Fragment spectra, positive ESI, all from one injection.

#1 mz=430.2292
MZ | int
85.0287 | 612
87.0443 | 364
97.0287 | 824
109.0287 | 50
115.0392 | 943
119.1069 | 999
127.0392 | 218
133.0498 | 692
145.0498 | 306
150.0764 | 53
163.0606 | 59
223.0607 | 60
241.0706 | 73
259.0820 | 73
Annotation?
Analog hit: 3-Hexenylvicianoside | CCC=CCCOC1OC(COC2OCC(O)C(O)C2O)C(O)C(O)C1O | [M+NH4]+ | delta +18.0106 | +H2O. (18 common, 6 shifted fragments) Ion formula C17H36NO11+. The formula is firmer than the structure. Elutes at 119 s.

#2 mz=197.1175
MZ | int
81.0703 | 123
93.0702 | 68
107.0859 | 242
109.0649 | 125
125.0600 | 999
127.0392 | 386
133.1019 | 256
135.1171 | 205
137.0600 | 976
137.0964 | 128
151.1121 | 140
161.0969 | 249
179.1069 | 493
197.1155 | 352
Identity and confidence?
The ion is C11H17O3+. (p = 1.00). Elutes at 122 s.

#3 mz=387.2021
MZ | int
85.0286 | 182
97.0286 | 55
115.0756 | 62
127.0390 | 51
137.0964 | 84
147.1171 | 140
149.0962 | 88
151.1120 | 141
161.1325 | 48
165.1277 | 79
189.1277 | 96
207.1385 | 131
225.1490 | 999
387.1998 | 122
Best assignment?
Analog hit: Megastigm-5-en-4-one 9-glucoside | CC1=C(CCC(C)OC2OC(CO)C(O)C(O)C2O)C(C)(C)CCC1=O | [M+H]+ | delta +13.9793 | +O -H2. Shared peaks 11, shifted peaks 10. Formula C19H30O8, [M+H]+. The formula is firmer than the structure. Elutes at 127 s.

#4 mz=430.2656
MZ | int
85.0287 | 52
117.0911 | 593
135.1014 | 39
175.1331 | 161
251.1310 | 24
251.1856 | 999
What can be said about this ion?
Likely formula C18H36O10 ([M+NH4]+, ion C18H40NO10+). Class: Organooxygen compounds. (p = 0.99). Elutes at 129 s.

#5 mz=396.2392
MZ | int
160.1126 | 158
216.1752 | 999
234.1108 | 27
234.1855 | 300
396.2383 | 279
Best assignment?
Precursor ion composition C21H34NO6+; no structure assigned. Elutes at 130 s.

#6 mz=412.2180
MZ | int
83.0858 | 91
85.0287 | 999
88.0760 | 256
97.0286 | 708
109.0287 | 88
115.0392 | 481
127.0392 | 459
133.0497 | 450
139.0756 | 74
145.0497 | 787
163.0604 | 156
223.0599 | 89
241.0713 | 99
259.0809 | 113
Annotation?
The ion is C17H34NO10+. Class: Fatty Acyls. (p = 1.00). Elutes at 131 s.

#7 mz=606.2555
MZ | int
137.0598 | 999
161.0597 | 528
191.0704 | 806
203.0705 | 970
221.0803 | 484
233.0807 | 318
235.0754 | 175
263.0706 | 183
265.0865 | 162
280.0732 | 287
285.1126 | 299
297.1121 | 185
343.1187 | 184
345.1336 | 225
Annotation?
Likely formula C30H36O12 ([M+NH4]+, ion C30H40NO12+). (p = 0.99). Elutes at 137 s.

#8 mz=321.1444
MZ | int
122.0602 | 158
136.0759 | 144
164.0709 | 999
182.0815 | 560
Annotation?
The ion is C16H21N2O5+. (p = 0.98). Elutes at 138 s.

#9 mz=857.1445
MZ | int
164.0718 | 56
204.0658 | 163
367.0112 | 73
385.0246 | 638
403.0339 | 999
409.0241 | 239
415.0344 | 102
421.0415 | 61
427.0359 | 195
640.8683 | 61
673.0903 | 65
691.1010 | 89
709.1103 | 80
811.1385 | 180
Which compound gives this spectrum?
Unknown. Elutes at 140 s.

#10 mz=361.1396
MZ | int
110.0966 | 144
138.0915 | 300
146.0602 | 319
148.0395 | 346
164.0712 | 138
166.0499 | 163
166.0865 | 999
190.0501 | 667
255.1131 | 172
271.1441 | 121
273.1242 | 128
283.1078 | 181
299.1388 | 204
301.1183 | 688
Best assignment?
Likely formula C18H20N2O6 ([M+H]+, ion C18H21N2O6+). (p = 0.96). Elutes at 142 s.

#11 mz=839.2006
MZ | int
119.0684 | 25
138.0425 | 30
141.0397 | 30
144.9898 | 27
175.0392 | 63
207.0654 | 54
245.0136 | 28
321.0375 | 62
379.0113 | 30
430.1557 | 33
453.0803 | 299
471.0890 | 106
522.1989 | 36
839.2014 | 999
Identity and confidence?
Likely formula C38H40O20 ([M+Na]+, ion C38H40NaO20+). (p = 0.95). Elutes at 144 s.
Possible structures for C38H40O20 [M+Na]+ (probability): COc1cc(C=CC(=O)OCC2OC(OC3C(c4c(O)cc5oc(-c6ccc(O)c(O)c6)cc(=O)c5c4O)OC(CO)C(O)C3O)C(O)C(O)C2O)cc(OC)c1O (in silico), p=0.14; 7-O-(6-sinapoylglucosyl)isoorientin, COc1cc(C=CC(=O)OCC2OC(Oc3cc4oc(-c5ccc(O)c(O)c5)cc(=O)c4c(O)c3C3OC(CO)C(O)C(O)C3O)C(O)C(O)C2O)cc(OC)c1O, p=0.13; something else, p=0.73

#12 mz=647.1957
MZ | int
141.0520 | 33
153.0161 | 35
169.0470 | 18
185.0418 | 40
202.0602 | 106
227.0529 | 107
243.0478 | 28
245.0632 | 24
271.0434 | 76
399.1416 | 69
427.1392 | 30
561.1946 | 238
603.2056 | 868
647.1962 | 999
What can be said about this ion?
Likely formula C29H36O15 ([M+Na]+, ion C29H36NaO15+). (p = 0.92). Elutes at 146 s.
Possible structures for C29H36O15 [M+Na]+ (probability): COc1cc(C=CCO)ccc1OC(CO)C(O)c1ccc(OC2OC(COC(=O)CC(=O)O)C(O)C(O)C2O)c(OC)c1 (in silico), p=0.15; something else, p=0.85

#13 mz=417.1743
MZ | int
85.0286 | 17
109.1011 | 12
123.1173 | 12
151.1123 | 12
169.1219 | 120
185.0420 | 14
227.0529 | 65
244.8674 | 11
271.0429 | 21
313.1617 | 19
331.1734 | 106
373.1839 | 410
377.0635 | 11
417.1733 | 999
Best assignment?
Likely formula C17H30O10 ([M+Na]+, ion C17H30NaO10+). (p = 0.96). Elutes at 147 s.

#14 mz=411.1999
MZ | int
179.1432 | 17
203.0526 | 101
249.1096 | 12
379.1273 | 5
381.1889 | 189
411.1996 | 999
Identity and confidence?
Likely formula C19H32O8 ([M+Na]+, ion C19H32NaO8+). (p = 0.97). Elutes at 150 s.

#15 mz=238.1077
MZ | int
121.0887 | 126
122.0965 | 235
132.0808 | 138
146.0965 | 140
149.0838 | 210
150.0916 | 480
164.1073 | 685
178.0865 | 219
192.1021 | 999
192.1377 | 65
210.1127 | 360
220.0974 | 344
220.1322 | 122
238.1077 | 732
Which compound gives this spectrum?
Likely formula C12H15NO4 ([M+H]+, ion C12H16NO4+). (p = 0.86). Elutes at 155 s.

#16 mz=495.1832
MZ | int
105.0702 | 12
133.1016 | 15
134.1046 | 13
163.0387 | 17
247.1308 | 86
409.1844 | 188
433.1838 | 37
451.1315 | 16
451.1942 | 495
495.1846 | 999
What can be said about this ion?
Likely formula C22H32O11 ([M+Na]+, ion C22H32NaO11+). (p = 0.95). Elutes at 155 s.

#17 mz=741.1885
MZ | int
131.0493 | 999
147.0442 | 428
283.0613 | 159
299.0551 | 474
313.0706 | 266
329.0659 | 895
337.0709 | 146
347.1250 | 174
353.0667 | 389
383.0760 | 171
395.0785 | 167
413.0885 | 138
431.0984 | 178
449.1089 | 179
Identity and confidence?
Formula C32H36O20 ([M+H]+), rings plus double bonds: 15. No structure assigned. Elutes at 168 s.

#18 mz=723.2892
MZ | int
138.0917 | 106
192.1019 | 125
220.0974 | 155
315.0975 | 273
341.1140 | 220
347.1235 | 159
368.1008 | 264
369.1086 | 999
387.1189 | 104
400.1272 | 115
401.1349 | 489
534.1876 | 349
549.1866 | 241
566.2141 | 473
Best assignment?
No annotation. Elutes at 171 s.

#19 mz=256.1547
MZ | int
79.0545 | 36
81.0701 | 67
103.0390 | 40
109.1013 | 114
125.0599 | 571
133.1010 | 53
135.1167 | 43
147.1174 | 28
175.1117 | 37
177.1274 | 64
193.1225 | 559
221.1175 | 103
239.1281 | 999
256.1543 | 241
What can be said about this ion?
Likely formula C13H18O4 ([M+NH4]+, ion C13H22NO4+). (p = 0.86). Elutes at 172 s.

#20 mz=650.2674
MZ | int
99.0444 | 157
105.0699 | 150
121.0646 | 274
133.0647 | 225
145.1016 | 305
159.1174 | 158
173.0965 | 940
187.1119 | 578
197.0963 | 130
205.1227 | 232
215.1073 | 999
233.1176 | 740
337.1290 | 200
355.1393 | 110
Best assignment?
Formula only (level 4): C28H40O16, [M+NH4]+. Elutes at 180 s.

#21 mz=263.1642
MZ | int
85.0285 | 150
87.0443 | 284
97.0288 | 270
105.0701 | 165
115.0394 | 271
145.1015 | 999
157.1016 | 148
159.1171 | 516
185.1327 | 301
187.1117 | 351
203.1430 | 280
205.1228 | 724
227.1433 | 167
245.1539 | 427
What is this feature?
The ion is C16H23O3+. (p = 0.99). Elutes at 188 s.

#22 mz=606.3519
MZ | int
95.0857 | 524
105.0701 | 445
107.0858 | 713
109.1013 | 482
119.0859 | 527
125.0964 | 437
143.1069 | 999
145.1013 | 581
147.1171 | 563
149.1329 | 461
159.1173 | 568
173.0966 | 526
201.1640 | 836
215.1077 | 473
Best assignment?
Likely formula C29H48O12 ([M+NH4]+, ion C29H52NO12+). Class: Prenol lipids. (p = 0.96). Elutes at 191 s.

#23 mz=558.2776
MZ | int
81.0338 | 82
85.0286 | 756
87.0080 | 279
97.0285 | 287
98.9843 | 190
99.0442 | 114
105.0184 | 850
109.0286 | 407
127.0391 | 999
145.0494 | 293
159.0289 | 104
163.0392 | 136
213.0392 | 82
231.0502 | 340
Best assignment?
Likely formula C23H40O14 ([M+NH4]+, ion C23H44NO14+). (p = 0.98). Elutes at 192 s.

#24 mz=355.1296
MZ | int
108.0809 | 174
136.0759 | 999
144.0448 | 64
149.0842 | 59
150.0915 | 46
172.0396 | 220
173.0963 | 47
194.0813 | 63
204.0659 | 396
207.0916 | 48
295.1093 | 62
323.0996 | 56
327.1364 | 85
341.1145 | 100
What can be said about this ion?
Ion formula probably C19H19N2O5+. This ion alone may not settle the call. (p = 0.67). Elutes at 195 s.

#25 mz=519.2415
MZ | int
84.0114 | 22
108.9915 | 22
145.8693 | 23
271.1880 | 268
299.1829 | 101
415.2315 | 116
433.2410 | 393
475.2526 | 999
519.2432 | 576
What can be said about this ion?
Likely formula C22H40O12 ([M+Na]+, ion C22H40NaO12+). (p = 0.97). Elutes at 208 s.

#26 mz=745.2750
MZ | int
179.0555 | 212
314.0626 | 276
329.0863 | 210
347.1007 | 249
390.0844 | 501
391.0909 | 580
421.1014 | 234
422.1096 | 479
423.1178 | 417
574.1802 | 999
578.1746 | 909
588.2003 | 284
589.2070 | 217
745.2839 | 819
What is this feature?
No confident match or formula. Elutes at 216 s.

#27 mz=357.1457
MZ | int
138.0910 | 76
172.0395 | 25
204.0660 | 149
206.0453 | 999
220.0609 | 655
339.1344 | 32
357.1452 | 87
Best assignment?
The ion is C19H21N2O5+. (p = 0.93). Elutes at 218 s.

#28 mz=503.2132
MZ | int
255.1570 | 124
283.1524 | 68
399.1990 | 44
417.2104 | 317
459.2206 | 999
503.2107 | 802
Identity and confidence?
Likely formula C21H36O12 ([M+Na]+, ion C21H36NaO12+). (p = 0.96). Elutes at 221 s.

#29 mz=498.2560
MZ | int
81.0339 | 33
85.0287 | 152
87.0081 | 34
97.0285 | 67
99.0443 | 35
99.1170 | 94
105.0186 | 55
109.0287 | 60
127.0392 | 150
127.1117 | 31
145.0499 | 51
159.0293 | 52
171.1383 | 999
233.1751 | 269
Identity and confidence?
Likely formula C21H36O12 ([M+NH4]+, ion C21H40NO12+). (p = 0.98). Elutes at 221 s.

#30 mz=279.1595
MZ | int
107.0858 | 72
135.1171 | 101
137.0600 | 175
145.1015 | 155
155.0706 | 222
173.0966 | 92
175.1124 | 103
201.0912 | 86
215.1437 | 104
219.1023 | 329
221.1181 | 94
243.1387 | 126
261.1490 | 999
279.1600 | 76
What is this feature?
Likely formula C16H22O4 ([M+H]+, ion C16H23O4+). (p = 0.98). Elutes at 224 s.

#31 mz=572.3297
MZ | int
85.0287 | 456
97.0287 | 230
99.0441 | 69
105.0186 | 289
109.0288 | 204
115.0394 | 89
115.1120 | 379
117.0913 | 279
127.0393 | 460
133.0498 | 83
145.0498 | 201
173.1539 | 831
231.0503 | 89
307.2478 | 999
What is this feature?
Likely formula C25H46O13 ([M+NH4]+, ion C25H50NO13+). (p = 0.95). Elutes at 226 s.

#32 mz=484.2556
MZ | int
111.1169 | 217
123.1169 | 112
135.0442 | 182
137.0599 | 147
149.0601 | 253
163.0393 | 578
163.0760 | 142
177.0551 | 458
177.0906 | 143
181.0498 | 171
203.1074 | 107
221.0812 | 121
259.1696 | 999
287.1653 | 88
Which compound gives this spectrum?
Likely formula C24H34O9 ([M+NH4]+, ion C24H38NO9+). (p = 0.98). Elutes at 227 s.

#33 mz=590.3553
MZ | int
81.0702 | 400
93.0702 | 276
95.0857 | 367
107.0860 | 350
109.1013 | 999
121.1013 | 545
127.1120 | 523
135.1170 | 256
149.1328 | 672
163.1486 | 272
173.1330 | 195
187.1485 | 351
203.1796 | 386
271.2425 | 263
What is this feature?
Level 3: related to the [M+NH4]+ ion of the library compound, C=C1C(OC2OC(CO)C(O)C(O)C2O)CC2C(C)(C)C(O)CCC2(C)C1CCC(C)=CCOC(=O)CC(=O)O, with +H2 (+2.0157 Da). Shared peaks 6, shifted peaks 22. That gives C29H48O11 ([M+NH4]+). The scaffold is a hypothesis. Elutes at 241 s.

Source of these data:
Source: Cucumis melo (melon)
MS platform: Q Exactive
This injection: material: leaves; time: 5 days; treatment: co-inoculation Pseudomonas chlororaphis 1606 + Bacillus subtilis 3610
Dataset: bacterized leaves
Repository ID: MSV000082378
